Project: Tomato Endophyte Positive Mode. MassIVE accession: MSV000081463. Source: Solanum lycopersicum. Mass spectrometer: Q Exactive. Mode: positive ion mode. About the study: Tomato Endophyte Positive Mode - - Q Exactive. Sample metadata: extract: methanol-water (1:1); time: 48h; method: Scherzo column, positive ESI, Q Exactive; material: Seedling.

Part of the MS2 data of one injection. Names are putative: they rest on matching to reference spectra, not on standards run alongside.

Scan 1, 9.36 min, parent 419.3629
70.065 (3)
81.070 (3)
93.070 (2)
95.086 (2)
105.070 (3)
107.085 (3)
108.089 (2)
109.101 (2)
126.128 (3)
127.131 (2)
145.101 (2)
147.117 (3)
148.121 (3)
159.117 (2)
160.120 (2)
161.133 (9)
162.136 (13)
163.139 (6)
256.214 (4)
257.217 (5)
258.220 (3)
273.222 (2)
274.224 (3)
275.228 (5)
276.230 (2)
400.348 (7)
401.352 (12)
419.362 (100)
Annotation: Formula only (level 4): C26H46N2O2, [M+H]+.
Fragment ions: 70.065 C4H8N+; 81.070 C6H9+; 93.070 C7H9+; 95.086 C7H11+; 105.070 C8H9+; 107.085 C8H11+; 109.101 C8H13+; 126.128 C8H16N+; 145.101 C11H13+; 147.117 C11H15+; 159.117 C12H15+; 161.133 C12H17+; 273.222 C19H29O+; 401.352 C26H45N2O+ (H2O lost); 419.362 precursor

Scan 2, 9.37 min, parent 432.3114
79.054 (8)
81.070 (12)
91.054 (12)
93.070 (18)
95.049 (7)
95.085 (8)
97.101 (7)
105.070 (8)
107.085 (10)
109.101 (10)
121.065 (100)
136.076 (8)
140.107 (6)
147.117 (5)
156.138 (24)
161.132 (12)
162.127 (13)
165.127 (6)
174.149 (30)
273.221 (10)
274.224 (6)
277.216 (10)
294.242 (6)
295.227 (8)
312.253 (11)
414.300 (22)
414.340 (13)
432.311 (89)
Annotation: Composition C26H42NO4+; not identified further.
Fragment ions: 79.054 C6H7+; 81.070 C6H9+; 91.054 C7H7+; 93.070 C7H9+; 95.049 C6H7O+; 95.085 C7H11+; 97.101 C7H13+; 105.070 C8H9+; 107.085 C8H11+; 109.101 C8H13+; 121.065 C8H9O+; 136.076 C8H10NO+; 140.107 C8H14NO+; 147.117 C11H15+; 156.138 C9H18NO+; 161.132 C12H17+; 162.127 C11H16N+; 165.127 C11H17O+; 174.149 C9H20NO2+; 273.221 C19H29O+; 277.216 C18H29O2+; 294.242 C18H32NO2+; 295.227 C18H31O3+; 312.253 C18H34NO3+; 414.300 C26H40NO3+ (H2O lost); 432.311 precursor

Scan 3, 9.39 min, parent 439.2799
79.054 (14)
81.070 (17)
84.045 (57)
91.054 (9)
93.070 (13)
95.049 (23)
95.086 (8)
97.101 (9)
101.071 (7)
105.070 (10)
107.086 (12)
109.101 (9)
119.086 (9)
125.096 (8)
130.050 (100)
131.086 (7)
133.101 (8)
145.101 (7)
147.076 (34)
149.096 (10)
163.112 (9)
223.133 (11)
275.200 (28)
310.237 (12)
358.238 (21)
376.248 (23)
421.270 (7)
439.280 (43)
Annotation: Likely formula C23H38N2O6 ([M+H]+, ion C23H39N2O6+). Class: Carboxylic acids and derivatives.
Fragment ions: 79.054 C6H7+; 81.070 C6H9+; 84.045 C4H6NO+; 91.054 C7H7+; 93.070 C7H9+; 95.049 C6H7O+; 95.086 C7H11+; 97.101 C7H13+; 101.071 C4H9N2O+; 105.070 C8H9+; 107.086 C8H11+; 109.101 C8H13+; 119.086 C9H11+; 125.096 C8H13O+; 130.050 C5H8NO3+; 131.086 C10H11+; 133.101 C10H13+; 145.101 C11H13+; 147.076 C5H11N2O3+; 149.096 C10H13O+; 163.112 C11H15O+; 223.133 C13H19O3+; 275.200 C18H27O2+; 310.237 C18H32NO3+; 358.238 C22H32NO3+ (CH7NO3 lost); 376.248 C22H34NO4+ (CH5NO2 lost); 421.270 C23H37N2O5+ (H2O lost); 439.280 precursor

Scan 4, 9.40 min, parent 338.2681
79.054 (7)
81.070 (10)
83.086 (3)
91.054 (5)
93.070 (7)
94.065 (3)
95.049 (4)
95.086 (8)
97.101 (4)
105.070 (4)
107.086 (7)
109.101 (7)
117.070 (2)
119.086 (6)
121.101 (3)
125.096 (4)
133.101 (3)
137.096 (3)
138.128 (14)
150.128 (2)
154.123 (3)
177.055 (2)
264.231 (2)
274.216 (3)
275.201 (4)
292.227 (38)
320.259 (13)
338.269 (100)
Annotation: Composition C20H36NO3+; not identified further.
Fragment ions: 79.054 C6H7+; 81.070 C6H9+; 83.086 C6H11+; 91.054 C7H7+; 93.070 C7H9+; 94.065 C6H8N+; 95.049 C6H7O+; 95.086 C7H11+; 97.101 C7H13+; 105.070 C8H9+; 107.086 C8H11+; 109.101 C8H13+; 117.070 C9H9+; 119.086 C9H11+; 121.101 C9H13+; 125.096 C8H13O+; 133.101 C10H13+; 137.096 C9H13O+; 138.128 C9H16N+; 150.128 C10H16N+; 154.123 C9H16NO+; 264.231 C17H30NO+ (C3H6O2 lost); 274.216 C18H28NO+ (C2H8O2 lost); 275.201 C18H27O2+ (C2H9NO lost); 292.227 C18H30NO2+ (C2H6O lost); 320.259 C20H34NO2+ (H2O lost); 338.269 precursor

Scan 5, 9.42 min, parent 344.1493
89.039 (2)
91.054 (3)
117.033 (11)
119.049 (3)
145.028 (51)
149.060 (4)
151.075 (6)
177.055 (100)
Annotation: Level 2: n-feruloyl-3-methoxytyramine | C19H21NO5 | [M+H]+ | COc1cc(C=CC(O)=NCCc2ccc(O)c(OC)c2)ccc1O. Compound class: Phenylpropanoids and polyketides / Cinnamic acids and derivatives.
Fragment ions: 117.033 C8H5O+; 119.049 C8H7O+; 145.028 C9H5O2+; 149.060 C9H9O2+; 151.075 C9H11O2+; 177.055 C10H9O3+

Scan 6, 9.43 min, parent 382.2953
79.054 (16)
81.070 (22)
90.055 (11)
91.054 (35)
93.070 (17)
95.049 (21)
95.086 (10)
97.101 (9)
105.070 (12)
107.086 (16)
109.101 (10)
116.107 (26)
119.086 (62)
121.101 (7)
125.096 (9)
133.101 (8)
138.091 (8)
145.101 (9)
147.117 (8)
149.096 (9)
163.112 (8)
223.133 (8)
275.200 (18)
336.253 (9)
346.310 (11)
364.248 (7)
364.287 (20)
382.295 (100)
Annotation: Composition C22H40NO4+; not identified further.
Fragment ions: 79.054 C6H7+; 81.070 C6H9+; 90.055 C3H8NO2+; 91.054 C7H7+; 93.070 C7H9+; 95.049 C6H7O+; 95.086 C7H11+; 97.101 C7H13+; 105.070 C8H9+; 107.086 C8H11+; 109.101 C8H13+; 116.107 C6H14NO+; 119.086 C9H11+; 121.101 C9H13+; 125.096 C8H13O+; 133.101 C10H13+; 138.091 C8H12NO+; 145.101 C11H13+; 147.117 C11H15+; 149.096 C10H13O+; 163.112 C11H15O+; 223.133 C13H19O3+; 336.253 C20H34NO3+ (C2H6O lost); 382.295 precursor

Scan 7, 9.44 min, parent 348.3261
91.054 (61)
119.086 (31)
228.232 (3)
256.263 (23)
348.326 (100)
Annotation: Composition C23H42NO+; not identified further. Class: Benzene and substituted derivatives.
Fragment ions: 91.054 C7H7+; 119.086 C9H11+; 228.232 C14H30NO+; 256.263 C16H34NO+ (C7H8 lost); 348.326 precursor

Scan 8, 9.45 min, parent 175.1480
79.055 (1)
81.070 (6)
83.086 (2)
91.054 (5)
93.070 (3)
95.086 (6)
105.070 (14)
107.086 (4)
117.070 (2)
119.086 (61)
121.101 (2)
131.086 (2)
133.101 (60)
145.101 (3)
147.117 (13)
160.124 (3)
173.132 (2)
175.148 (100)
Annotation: Composition C13H19+; not identified further.
Fragment ions: 81.070 C6H9+ (C7H10 lost); 91.054 C7H7+ (C6H12 lost); 93.070 C7H9+ (C6H10 lost); 95.086 C7H11+ (C6H8 lost); 105.070 C8H9+ (C5H10 lost); 107.086 C8H11+ (C5H8 lost); 119.086 C9H11+ (C4H8 lost); 133.101 C10H13+ (C3H6 lost); 145.101 C11H13+ (C2H6 lost); 147.117 C11H15+ (C2H4 lost); 175.148 precursor

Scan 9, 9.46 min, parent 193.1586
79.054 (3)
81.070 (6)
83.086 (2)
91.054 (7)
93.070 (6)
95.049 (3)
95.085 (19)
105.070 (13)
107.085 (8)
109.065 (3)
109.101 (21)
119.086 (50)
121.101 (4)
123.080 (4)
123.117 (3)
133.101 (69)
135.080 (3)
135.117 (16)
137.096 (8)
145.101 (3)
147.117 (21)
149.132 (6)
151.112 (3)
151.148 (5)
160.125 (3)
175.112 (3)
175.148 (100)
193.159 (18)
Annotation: Composition C13H21O+; not identified further.
Fragment ions: 81.070 C6H9+; 91.054 C7H7+; 93.070 C7H9+; 95.085 C7H11+ (C6H10O lost); 105.070 C8H9+ (C5H12O lost); 107.085 C8H11+ (C5H10O lost); 109.101 C8H13+ (C5H8O lost); 119.086 C9H11+ (C4H10O lost); 121.101 C9H13+ (C4H8O lost); 133.101 C10H13+ (C3H8O lost); 135.117 C10H15+ (C3H6O lost); 137.096 C9H13O+ (C4H8 lost); 147.117 C11H15+ (C2H6O lost); 149.132 C11H17+ (C2H4O lost); 151.148 C11H19+ (C2H2O lost); 175.148 C13H19+ (H2O lost); 193.159 precursor

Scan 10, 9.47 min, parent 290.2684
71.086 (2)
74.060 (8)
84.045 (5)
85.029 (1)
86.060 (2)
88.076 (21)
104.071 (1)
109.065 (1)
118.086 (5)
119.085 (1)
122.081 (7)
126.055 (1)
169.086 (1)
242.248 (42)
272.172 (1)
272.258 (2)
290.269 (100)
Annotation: Best ion formula, uncertain: C16H36NO3+.
Fragment ions: 71.086 C5H11+; 74.060 C3H8NO+; 84.045 C4H6NO+; 88.076 C4H10NO+; 118.086 C5H12NO2+; 122.081 C4H12NO3+; 242.248 C15H32NO+ (CH4O2 lost); 272.258 C16H34NO2+ (H2O lost); 290.269 precursor

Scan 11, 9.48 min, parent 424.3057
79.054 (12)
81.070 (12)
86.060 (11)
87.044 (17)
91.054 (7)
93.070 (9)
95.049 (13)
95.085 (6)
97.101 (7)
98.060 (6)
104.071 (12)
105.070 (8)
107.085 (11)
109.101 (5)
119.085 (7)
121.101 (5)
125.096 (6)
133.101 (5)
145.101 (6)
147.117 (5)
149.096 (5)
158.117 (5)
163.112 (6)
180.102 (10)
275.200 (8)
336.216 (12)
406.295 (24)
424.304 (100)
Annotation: Composition C24H42NO5+; not identified further.
Fragment ions: 79.054 C6H7+; 81.070 C6H9+; 86.060 C4H8NO+; 87.044 C4H7O2+; 91.054 C7H7+; 93.070 C7H9+; 95.049 C6H7O+; 95.085 C7H11+; 97.101 C7H13+; 98.060 C5H8NO+; 104.071 C4H10NO2+; 105.070 C8H9+; 107.085 C8H11+; 109.101 C8H13+; 119.085 C9H11+; 121.101 C9H13+; 125.096 C8H13O+; 133.101 C10H13+; 145.101 C11H13+; 147.117 C11H15+; 149.096 C10H13O+; 158.117 C8H16NO2+; 163.112 C11H15O+; 180.102 C10H14NO2+; 275.200 C18H27O2+; 336.216 C19H30NO4+ (C5H12O lost); 406.295 C24H40NO4+ (H2O lost); 424.304 precursor

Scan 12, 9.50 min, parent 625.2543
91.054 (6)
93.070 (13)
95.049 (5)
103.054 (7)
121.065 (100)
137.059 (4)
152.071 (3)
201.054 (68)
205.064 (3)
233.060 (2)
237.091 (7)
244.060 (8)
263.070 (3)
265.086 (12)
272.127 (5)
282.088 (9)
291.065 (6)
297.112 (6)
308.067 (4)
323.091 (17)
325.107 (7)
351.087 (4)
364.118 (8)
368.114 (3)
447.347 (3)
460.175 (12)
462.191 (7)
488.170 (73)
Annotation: Likely formula C36H36N2O8 ([M+H]+, ion C36H37N2O8+).
Possible structures for C36H36N2O8 [M+H]+ (probability): Cannabisin D, COc1cc(C2c3cc(O)c(OC)cc3C=C(C(=O)NCCc3ccc(O)cc3)C2C(=O)NCCc2ccc(O)cc2)ccc1O 10%; Grossamide or its isomer, COc1cc(C2Oc3c(OC)cc(C=CC(=O)NCCc4ccc(O)cc4)cc3C2C(=O)NCCc2ccc(O)cc2)ccc1O 9%; Heliotropamide, COc1cc(C=C2C(=O)N(CCc3ccc(O)cc3)C(c3ccc(O)c(OC)c3)C2C(=O)NCCc2ccc(O)cc2)ccc1O 5%; COc1cc(C=C(C(=O)NCCc2ccc(O)cc2)C(=Cc2ccc(O)c(OC)c2)C(=O)NCCc2ccc(O)cc2)ccc1O 5%; COc1cc(C2c3cc(O)c(OC)cc3C(=CC(=O)NCCc3ccc(O)cc3)C2C(=O)NCCc2ccc(O)cc2)ccc1O 5%; other 66%
Fragment ions: 91.054 C7H7+; 93.070 C7H9+; 95.049 C6H7O+; 103.054 C8H7+; 121.065 C8H9O+; 137.059 C8H9O2+; 201.054 C12H9O3+; 237.091 C16H13O2+; 244.060 C13H10NO4+; 265.086 C17H13O3+; 272.127 C16H18NO3+; 291.065 C18H11O4+; 297.112 C18H17O4+; 323.091 C19H15O5+; 325.107 C19H17O5+; 364.118 C21H18NO5+; 460.175 C27H26NO6+; 462.191 C27H28NO6+; 488.170 C28H26NO7+

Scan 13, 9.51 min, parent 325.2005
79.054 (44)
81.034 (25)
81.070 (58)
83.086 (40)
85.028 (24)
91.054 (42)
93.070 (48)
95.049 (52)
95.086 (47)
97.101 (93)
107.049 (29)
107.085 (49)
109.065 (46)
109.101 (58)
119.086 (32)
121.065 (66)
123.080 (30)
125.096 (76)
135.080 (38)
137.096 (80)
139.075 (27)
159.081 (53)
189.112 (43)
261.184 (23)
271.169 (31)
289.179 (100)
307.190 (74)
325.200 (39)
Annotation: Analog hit: FA 18:2;O3 | [M+H-H2O]+ | delta +13.9793 | +O -H2. That gives C18H29O5+. The scaffold is a hypothesis.
Fragment ions: 79.054 C6H7+; 81.034 C5H5O+; 81.070 C6H9+; 83.086 C6H11+; 91.054 C7H7+; 93.070 C7H9+; 95.049 C6H7O+; 95.086 C7H11+; 97.101 C7H13+; 107.049 C7H7O+; 107.085 C8H11+; 109.065 C7H9O+; 109.101 C8H13+; 119.086 C9H11+; 121.065 C8H9O+; 123.080 C8H11O+; 125.096 C8H13O+; 135.080 C9H11O+; 137.096 C9H13O+; 139.075 C8H11O2+; 159.081 C11H11O+; 271.169 C18H23O2+ (3 H2O lost); 289.179 C18H25O3+ (2 H2O lost); 307.190 C18H27O4+ (H2O lost); 325.200 precursor

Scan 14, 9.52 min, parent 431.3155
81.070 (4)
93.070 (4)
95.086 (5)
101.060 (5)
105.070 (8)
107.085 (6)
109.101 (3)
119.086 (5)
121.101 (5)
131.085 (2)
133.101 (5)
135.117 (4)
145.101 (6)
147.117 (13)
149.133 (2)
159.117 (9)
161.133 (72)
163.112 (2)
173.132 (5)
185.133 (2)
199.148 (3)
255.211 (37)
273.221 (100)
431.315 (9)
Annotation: Likely formula C27H42O4 ([M+H]+, ion C27H43O4+). Class: Steroids and steroid derivatives.
Fragment ions: 95.086 C7H11+; 101.060 C5H9O2+; 105.070 C8H9+; 107.085 C8H11+; 119.086 C9H11+; 121.101 C9H13+; 133.101 C10H13+; 135.117 C10H15+; 145.101 C11H13+; 147.117 C11H15+; 159.117 C12H15+; 161.133 C12H17+; 173.132 C13H17+; 255.211 C19H27+; 273.221 C19H29O+; 431.315 precursor

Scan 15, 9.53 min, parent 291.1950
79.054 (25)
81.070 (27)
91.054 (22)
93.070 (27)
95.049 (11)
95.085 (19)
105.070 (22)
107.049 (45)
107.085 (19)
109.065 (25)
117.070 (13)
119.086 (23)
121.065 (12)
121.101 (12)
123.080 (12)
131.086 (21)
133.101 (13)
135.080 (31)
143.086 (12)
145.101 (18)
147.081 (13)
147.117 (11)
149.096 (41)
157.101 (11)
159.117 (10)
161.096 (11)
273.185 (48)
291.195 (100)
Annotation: Composition C18H27O3+; not identified further.
Fragment ions: 79.054 C6H7+; 81.070 C6H9+; 91.054 C7H7+; 93.070 C7H9+; 95.049 C6H7O+; 95.085 C7H11+; 105.070 C8H9+; 107.049 C7H7O+; 107.085 C8H11+; 109.065 C7H9O+; 117.070 C9H9+; 119.086 C9H11+; 121.065 C8H9O+; 121.101 C9H13+; 123.080 C8H11O+; 131.086 C10H11+; 133.101 C10H13+; 135.080 C9H11O+; 143.086 C11H11+; 145.101 C11H13+; 147.081 C10H11O+; 147.117 C11H15+; 149.096 C10H13O+; 157.101 C12H13+; 159.117 C12H15+; 161.096 C11H13O+; 273.185 C18H25O2+ (H2O lost); 291.195 precursor

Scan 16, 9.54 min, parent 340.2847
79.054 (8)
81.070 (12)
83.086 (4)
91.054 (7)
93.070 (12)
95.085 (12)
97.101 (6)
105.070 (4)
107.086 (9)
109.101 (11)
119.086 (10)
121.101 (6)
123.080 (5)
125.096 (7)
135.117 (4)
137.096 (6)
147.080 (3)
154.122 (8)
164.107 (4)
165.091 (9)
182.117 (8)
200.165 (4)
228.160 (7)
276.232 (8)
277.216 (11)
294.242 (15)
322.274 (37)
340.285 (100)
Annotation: Composition C20H38NO3+; not identified further.
Fragment ions: 79.054 C6H7+; 81.070 C6H9+; 83.086 C6H11+; 91.054 C7H7+; 93.070 C7H9+; 95.085 C7H11+; 97.101 C7H13+; 105.070 C8H9+; 107.086 C8H11+; 109.101 C8H13+; 119.086 C9H11+; 121.101 C9H13+; 123.080 C8H11O+; 125.096 C8H13O+; 135.117 C10H15+; 137.096 C9H13O+; 147.080 C10H11O+; 154.122 C9H16NO+; 164.107 C10H14NO+; 165.091 C10H13O2+; 182.117 C10H16NO2+; 200.165 C11H22NO2+; 228.160 C12H22NO3+; 276.232 C18H30NO+ (C2H8O2 lost); 277.216 C18H29O2+ (C2H9NO lost); 294.242 C18H32NO2+ (C2H6O lost); 322.274 C20H36NO2+ (H2O lost); 340.285 precursor

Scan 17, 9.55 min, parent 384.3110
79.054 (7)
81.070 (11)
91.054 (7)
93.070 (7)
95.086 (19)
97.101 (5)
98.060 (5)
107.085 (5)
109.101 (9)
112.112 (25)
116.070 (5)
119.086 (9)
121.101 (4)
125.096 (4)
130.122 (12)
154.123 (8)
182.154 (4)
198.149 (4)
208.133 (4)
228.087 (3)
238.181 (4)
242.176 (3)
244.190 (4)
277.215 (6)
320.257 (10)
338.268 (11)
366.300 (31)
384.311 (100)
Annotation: Composition C22H42NO4+; not identified further.
Fragment ions: 79.054 C6H7+; 81.070 C6H9+; 91.054 C7H7+; 93.070 C7H9+; 95.086 C7H11+; 97.101 C7H13+; 98.060 C5H8NO+; 107.085 C8H11+; 109.101 C8H13+; 112.112 C7H14N+; 116.070 C5H10NO2+; 119.086 C9H11+; 121.101 C9H13+; 125.096 C8H13O+; 130.122 C7H16NO+; 154.123 C9H16NO+; 182.154 C11H20NO+; 198.149 C11H20NO2+; 208.133 C12H18NO2+; 238.181 C14H24NO2+; 242.176 C13H24NO3+; 244.190 C13H26NO3+; 320.257 C20H34NO2+ (C2H8O2 lost); 338.268 C20H36NO3+ (C2H6O lost); 366.300 C22H40NO3+ (H2O lost); 384.311 precursor

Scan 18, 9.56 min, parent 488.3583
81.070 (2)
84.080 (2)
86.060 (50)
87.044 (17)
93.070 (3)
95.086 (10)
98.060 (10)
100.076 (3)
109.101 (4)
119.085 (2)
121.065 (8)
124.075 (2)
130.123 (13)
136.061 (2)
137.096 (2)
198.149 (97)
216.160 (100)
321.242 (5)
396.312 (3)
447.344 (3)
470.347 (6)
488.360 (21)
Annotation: Best ion formula, uncertain: C26H50NO7+.
Fragment ions: 86.060 C4H8NO+; 87.044 C4H7O2+; 95.086 C7H11+; 98.060 C5H8NO+; 109.101 C8H13+; 121.065 C8H9O+; 130.123 C7H16NO+; 198.149 C11H20NO2+; 216.160 C11H22NO3+; 470.347 C26H48NO6+ (H2O lost); 488.360 precursor

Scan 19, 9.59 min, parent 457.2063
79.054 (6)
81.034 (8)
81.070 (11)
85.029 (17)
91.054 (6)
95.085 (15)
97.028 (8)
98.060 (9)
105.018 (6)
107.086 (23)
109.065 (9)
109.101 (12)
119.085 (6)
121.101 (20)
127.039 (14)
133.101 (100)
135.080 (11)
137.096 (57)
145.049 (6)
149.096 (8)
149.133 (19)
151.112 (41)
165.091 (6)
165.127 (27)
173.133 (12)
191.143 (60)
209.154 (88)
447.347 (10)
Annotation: Likely formula C22H32O10 ([M+H]+, ion C22H33O10+). Class: Fatty Acyls.
Possible structures for C22H32O10 [M+H]+ (probability): CC1=CC(=O)CC(C)(C)C1C=CC(C)OC1OC(COC(=O)CC(=O)O)C(O)C(O)C1O (in silico) 19%; other 81%
Fragment ions: 79.054 C6H7+; 81.034 C5H5O+; 81.070 C6H9+; 85.029 C4H5O2+; 91.054 C7H7+; 95.085 C7H11+; 97.028 C5H5O2+; 105.018 C3H5O4+; 107.086 C8H11+; 109.065 C7H9O+; 109.101 C8H13+; 119.085 C9H11+; 121.101 C9H13+; 127.039 C6H7O3+; 133.101 C10H13+; 135.080 C9H11O+; 137.096 C9H13O+; 145.049 C6H9O4+; 149.096 C10H13O+; 149.133 C11H17+; 151.112 C10H15O+; 165.091 C10H13O2+; 165.127 C11H17O+; 173.133 C13H17+; 191.143 C13H19O+; 209.154 C13H21O2+

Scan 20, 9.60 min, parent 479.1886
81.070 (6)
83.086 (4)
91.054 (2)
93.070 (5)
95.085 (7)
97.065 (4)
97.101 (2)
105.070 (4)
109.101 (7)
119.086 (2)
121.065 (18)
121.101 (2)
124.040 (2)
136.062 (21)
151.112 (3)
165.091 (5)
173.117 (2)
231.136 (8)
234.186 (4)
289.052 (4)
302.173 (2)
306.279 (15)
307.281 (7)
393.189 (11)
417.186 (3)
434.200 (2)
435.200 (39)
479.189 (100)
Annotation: Likely formula C22H32O10 ([M+Na]+, ion C22H32NaO10+).
Fragment ions: 81.070 C6H9+; 83.086 C6H11+; 91.054 C7H7+; 93.070 C7H9+; 95.085 C7H11+; 97.065 C6H9O+; 97.101 C7H13+; 105.070 C8H9+; 109.101 C8H13+; 119.086 C9H11+; 121.065 C8H9O+; 121.101 C9H13+; 151.112 C10H15O+; 165.091 C10H13O2+; 173.117 C9H17O3+; 231.136 C13H20NaO2+; 289.052 C9H14NaO9+; 393.189 C19H30NaO7+ (C3H2O3 lost); 435.200 C21H32NaO8+ (CO2 lost); 479.189 precursor

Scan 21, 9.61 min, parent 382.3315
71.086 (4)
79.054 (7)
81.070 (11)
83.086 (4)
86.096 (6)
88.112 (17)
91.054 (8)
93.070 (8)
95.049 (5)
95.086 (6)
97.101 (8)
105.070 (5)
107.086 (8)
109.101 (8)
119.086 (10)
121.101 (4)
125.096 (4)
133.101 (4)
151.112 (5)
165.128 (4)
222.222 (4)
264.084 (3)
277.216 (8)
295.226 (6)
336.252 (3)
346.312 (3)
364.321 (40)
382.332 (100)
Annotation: Likely formula C23H43NO3 ([M+H]+, ion C23H44NO3+).
Fragment ions: 71.086 C5H11+; 79.054 C6H7+; 81.070 C6H9+; 83.086 C6H11+; 86.096 C5H12N+; 88.112 C5H14N+; 91.054 C7H7+; 93.070 C7H9+; 95.049 C6H7O+; 95.086 C7H11+; 97.101 C7H13+; 105.070 C8H9+; 107.086 C8H11+; 109.101 C8H13+; 119.086 C9H11+; 121.101 C9H13+; 125.096 C8H13O+; 133.101 C10H13+; 151.112 C10H15O+; 165.128 C11H17O+; 222.222 C15H28N+; 295.226 C18H31O3+ (C5H13N lost); 346.312 C23H40NO+ (2 H2O lost); 364.321 C23H42NO2+ (H2O lost); 382.332 precursor

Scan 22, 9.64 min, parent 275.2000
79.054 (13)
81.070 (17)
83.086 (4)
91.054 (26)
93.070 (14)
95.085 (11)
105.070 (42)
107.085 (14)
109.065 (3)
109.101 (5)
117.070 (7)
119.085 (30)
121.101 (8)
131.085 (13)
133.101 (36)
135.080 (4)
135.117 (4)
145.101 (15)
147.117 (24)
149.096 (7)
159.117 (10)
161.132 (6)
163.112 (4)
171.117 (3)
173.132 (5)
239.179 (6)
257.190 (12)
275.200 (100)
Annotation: Composition C18H27O2+; not identified further. Class: Fatty Acyls.
Fragment ions: 79.054 C6H7+; 81.070 C6H9+; 83.086 C6H11+; 91.054 C7H7+; 93.070 C7H9+; 95.085 C7H11+; 105.070 C8H9+; 107.085 C8H11+; 109.065 C7H9O+; 109.101 C8H13+; 117.070 C9H9+; 119.085 C9H11+; 121.101 C9H13+; 131.085 C10H11+; 133.101 C10H13+; 135.080 C9H11O+; 135.117 C10H15+; 145.101 C11H13+; 147.117 C11H15+; 149.096 C10H13O+; 159.117 C12H15+; 161.132 C12H17+; 163.112 C11H15O+; 171.117 C13H15+; 173.132 C13H17+; 239.179 C18H23+ (2 H2O lost); 257.190 C18H25O+ (H2O lost); 275.200 precursor
